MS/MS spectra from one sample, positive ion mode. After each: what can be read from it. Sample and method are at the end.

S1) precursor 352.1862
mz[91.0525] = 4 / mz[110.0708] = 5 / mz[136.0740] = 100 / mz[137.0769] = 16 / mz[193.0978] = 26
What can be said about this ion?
Likely formula C17H25N3O5 ([M+H]+, ion C17H26N3O5+). (p = 0.97). Observed at 191 s.
Possible structures for C17H25N3O5 [M+H]+ (probability): Gly-Tyr-Ile, CCC(C)C(NC(=O)C(Cc1ccc(O)cc1)NC(=O)CN)C(=O)O (0.11); none of these (0.89)

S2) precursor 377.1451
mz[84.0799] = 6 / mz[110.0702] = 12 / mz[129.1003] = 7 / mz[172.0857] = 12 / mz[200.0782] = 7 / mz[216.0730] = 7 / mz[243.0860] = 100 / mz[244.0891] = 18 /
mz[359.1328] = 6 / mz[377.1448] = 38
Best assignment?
[M+H]+ of C17H20N4O6. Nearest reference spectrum Riboflavin, Cc1cc2nc3c(=O)[nH]c(=O)nc-3n(CC(O)C(O)C(O)CO)c2cc1C; the fit is partial, so an isomer is as likely. Compound class: Organoheterocyclic compounds / Pteridines and derivatives. Observed at 196 s.

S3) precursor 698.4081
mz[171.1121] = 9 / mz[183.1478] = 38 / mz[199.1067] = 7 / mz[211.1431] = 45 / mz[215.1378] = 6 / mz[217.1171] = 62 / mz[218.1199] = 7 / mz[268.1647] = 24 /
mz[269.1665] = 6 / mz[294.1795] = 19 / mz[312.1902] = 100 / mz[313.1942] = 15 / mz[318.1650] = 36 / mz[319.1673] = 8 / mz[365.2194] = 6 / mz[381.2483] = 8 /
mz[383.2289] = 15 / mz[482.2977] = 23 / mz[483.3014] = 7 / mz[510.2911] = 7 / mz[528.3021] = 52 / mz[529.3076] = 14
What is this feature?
Likely formula C32H55N7O10 ([M+H]+, ion C32H56N7O10+). Likely class: Polypeptides. (p = 0.99). Observed at 204 s.

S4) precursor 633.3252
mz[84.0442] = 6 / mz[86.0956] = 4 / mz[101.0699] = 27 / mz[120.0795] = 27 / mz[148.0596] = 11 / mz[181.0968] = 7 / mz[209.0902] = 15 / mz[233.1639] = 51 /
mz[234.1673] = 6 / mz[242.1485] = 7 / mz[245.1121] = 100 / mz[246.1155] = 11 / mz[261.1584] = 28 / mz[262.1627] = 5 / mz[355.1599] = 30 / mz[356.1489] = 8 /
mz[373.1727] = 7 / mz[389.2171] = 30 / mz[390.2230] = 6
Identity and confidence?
Likely formula C30H44N6O9 ([M+H]+, ion C30H45N6O9+). Likely class: Polypeptides. (p = 0.99). Observed at 204 s.
Possible structures for C30H44N6O9 [M+H]+ (probability): CC(C)CC(NC(=O)C(N)Cc1ccccc1)C(=O)NC(CCC(N)=O)C(=O)N1CCCC1C(=O)NC(CCC(=O)O)C(=O)O (in silico) (0.10); CCC(C)C(NC(=O)C(N)Cc1ccccc1)C(=O)NC(CCC(N)=O)C(=O)N1CCCC1C(=O)NC(CCC(=O)O)C(=O)O (in silico) (0.03); none of these (0.87)

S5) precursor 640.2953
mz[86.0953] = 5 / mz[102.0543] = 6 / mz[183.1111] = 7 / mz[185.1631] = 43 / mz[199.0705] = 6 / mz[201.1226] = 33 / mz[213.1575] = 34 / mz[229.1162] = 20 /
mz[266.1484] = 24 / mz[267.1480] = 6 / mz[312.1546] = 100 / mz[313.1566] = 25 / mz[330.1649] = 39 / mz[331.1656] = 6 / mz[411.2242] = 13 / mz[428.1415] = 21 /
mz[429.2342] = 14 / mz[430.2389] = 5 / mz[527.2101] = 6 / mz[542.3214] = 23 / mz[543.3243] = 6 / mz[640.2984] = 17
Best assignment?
Likely formula C25H46N5O12P ([M+H]+, ion C25H47N5O12P+). Likely class: Carboxylic acids and derivatives. (p = 0.96). Observed at 211 s.

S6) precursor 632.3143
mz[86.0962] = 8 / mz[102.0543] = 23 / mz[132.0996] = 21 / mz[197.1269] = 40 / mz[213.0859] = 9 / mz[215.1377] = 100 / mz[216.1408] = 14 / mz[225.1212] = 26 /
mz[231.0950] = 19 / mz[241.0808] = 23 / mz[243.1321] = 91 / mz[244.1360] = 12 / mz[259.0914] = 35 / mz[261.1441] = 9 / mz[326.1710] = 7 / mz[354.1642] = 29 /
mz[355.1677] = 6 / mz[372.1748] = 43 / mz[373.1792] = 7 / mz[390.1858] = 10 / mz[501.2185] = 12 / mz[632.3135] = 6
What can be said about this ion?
Likely formula C27H45N5O12 ([M+H]+, ion C27H46N5O12+). Likely class: Carboxylic acids and derivatives. (p = 0.99). Observed at 216 s.

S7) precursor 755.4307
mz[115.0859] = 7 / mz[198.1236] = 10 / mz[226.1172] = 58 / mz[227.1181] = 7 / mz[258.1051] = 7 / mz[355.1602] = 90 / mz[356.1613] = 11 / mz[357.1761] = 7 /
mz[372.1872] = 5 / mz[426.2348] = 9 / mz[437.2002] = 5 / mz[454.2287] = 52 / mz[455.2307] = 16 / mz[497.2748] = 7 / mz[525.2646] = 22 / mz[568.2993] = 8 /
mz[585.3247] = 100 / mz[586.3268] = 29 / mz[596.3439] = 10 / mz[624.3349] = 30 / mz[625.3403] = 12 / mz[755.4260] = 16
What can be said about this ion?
Likely formula C34H58N8O11 ([M+H]+, ion C34H59N8O11+). (p = 0.91). Observed at 240 s.

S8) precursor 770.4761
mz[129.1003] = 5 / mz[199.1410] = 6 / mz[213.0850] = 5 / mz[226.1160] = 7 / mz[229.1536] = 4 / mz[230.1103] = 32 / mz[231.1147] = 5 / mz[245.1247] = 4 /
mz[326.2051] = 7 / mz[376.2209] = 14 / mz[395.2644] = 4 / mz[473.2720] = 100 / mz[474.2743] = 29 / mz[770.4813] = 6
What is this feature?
Likely formula C40H63N7O8 ([M+H]+, ion C40H64N7O8+). Likely class: Polypeptides. (p = 0.91). Observed at 288 s.
Possible structures for C40H63N7O8 [M+H]+ (probability): CC(C)CC(NC(=O)C(Cc1ccccc1)NC(=O)C1CCCN1C(=O)C1CCCN1C(=O)C(NC(=O)C(NC(=O)C(N)C(C)C)C(C)C)C(C)C)C(=O)O (in silico) (0.15); none of these (0.85)

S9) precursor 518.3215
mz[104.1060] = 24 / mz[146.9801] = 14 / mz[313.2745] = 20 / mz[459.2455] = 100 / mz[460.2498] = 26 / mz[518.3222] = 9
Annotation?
Level 3: C24H50NO7P | [M+Na]+ | LPC 16:0 or isomer. (lysophosphatidylcholine). Observed at 421 s.

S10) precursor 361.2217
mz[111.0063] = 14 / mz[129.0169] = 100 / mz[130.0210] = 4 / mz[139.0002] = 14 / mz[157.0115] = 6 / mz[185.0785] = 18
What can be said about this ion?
Level 2: Tributyl citrate | C18H32O7 | [M+H]+ | C(C)CCOC(=O)C(O)(CC(=O)OCCCC)CC(=O)OCCCC Regioisomers cannot be ruled out by MS2. Belongs to Organic acids and derivatives / Carboxylic acids and derivatives. Observed at 480 s.

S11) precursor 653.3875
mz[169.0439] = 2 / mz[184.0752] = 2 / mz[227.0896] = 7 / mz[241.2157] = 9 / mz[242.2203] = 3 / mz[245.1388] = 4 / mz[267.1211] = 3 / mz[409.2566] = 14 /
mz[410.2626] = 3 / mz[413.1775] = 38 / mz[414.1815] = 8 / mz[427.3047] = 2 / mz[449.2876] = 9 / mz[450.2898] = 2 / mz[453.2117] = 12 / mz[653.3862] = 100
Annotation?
Likely formula C33H58O11 ([M+Na]+, ion C33H58NaO11+). Likely class: Carboxylic acids and derivatives. (p = 0.91). Observed at 528 s.

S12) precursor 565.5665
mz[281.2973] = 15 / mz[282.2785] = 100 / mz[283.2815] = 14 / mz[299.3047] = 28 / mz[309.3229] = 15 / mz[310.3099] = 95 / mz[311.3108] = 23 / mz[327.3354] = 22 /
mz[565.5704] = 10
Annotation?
Likely formula C36H72N2O2 ([M+H]+, ion C36H73N2O2+). Likely class: Fatty Acyls. (p = 0.99). Observed at 544 s.
Possible structures for C36H72N2O2 [M+H]+ (probability): N-[2-(hexadecanoylamino)ethyl]octadecanamide, CCCCCCCCCCCCCCCCCC(=O)NCCNC(=O)CCCCCCCCCCCCCCC (0.59); none of these (0.41)

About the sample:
Source given for the study: food metagenome
Mass spectrometer: maXis
Extract: ethanol-water (19:1)
Material: sweet Provolone cheese
Method: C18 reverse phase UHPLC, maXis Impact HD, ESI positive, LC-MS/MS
Data set: GFOP - Food - Italy - Italy plate1
Repository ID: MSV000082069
